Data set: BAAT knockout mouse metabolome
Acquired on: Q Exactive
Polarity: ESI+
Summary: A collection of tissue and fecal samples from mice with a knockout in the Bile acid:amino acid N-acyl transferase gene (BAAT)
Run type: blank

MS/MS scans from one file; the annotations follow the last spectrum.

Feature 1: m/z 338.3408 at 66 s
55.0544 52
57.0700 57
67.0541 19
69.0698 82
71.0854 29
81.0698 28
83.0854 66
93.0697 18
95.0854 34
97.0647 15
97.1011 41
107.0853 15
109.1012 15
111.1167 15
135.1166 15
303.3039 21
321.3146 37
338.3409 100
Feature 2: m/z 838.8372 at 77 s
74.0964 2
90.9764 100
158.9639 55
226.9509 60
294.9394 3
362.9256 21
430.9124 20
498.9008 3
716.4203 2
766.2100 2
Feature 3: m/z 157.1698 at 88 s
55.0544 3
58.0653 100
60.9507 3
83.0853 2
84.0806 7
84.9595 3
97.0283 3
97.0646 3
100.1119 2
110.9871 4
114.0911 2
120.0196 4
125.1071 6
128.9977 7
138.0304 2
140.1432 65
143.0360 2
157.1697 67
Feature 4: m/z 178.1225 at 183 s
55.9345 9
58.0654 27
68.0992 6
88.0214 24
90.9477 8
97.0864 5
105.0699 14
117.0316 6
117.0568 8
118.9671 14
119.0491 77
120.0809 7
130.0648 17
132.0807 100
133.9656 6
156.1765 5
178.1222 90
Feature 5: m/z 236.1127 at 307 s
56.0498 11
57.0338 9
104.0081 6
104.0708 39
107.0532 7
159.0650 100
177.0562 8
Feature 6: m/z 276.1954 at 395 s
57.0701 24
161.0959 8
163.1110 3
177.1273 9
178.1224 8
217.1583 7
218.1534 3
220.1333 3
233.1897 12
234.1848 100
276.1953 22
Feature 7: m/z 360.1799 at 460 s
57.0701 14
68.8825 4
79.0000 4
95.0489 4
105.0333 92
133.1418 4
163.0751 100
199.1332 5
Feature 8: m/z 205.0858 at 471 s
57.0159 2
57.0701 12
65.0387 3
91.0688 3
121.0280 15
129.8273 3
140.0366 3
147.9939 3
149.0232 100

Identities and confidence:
1 (338.3408): FA 22:1 amide, C22H43NO, [M+H]+ (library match).
Assigned peaks: 55.0544 = C4H7+; 57.0700 = C4H9+; 67.0541 = C5H7+; 69.0698 = C5H9+; 71.0854 = C5H11+; 81.0698 = C6H9+; 83.0854 = C6H11+; 93.0697 = C7H9+; 95.0854 = C7H11+; 97.0647 = C6H9O+; 97.1011 = C7H13+; 107.0853 = C8H11+; 109.1012 = C8H13+; 111.1167 = C8H15+; 135.1166 = C10H15+; 303.3039 = C22H39+ (loss of H2O + NH3); 321.3146 = C22H41O+ (loss of NH3); 338.3409 = C22H44NO+ precursor
2 (838.8372): Unknown.
3 (157.1698): Neutral formula C9H20N2 ([M+H]+); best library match 4-Amino-2,2,6,6-tetramethylpyridine, SMILES C1(C)(C)CC(N)CC(C)(C)N1.
Assigned peaks: 55.0544 = C4H7+; 58.0653 = C3H8N+ (loss of C6H13N); 83.0853 = C6H11+ (loss of C3H10N2); 84.0806 = C5H10N+ tetrahydropyridinium (piperidine type); 140.1432 = C9H18N+ (loss of NH3); 157.1697 = C9H21N2+ precursor
4 (178.1225): The ion is C11H16NO+. Estimated probability 1.00.
Possible structures for C11H16NO [M]+ (probability): 0.21 trimethyl(phenacyl)azanium, C[N+](C)(C)CC(=O)c1ccccc1; 0.21 (2-formylphenyl)methyl-trimethylazanium, C[N+](C)(C)Cc1ccccc1C=O; 0.58 other
Assigned peaks: 58.0654 = C3H8N+; 105.0699 = C8H9+ (loss of C3H7NO); 119.0491 = C8H7O+ (loss of C3H9N); 120.0809 = C8H10N+ (loss of C3H6O); 130.0648 = C9H8N+ (loss of C2H8O); 132.0807 = C9H10N+ (loss of C2H6O); 178.1222 = C11H16NO+ precursor
5 (236.1127): The ion is C9H18NO6+. Estimated probability 1.00.
Assigned peaks: 57.0338 = C3H5O+; 159.0650 = C7H11O4+ (loss of C2H7NO2)
6 (276.1954): The ion is C17H26NO2+. Estimated probability 0.93.
Assigned peaks: 57.0701 = C4H9+; 161.0959 = C11H13O+; 177.1273 = C12H17O+ (loss of C5H9NO); 178.1224 = C11H16NO+ (loss of C6H10O); 217.1583 = C15H21O+ (loss of C2H5NO); 233.1897 = C16H25O+ (loss of HNCO); 234.1848 = C15H24NO+ (loss of C2H2O); 276.1953 = C17H26NO2+ precursor
7 (360.1799): Tentative composition C20H26NO5+. Class: Benzene and substituted derivatives. Estimated probability 0.81.
Assigned peaks: 57.0701 = C4H9+; 95.0489 = C6H7O+; 105.0333 = C7H5O+; 163.0751 = C10H11O2+; 199.1332 = C11H19O3+
8 (205.0858): The ion is C12H13O3+.
Assigned peaks: 57.0701 = C4H9+; 121.0280 = C7H5O2+ (loss of C5H8O); 149.0232 = C8H5O3+ (loss of C4H8)
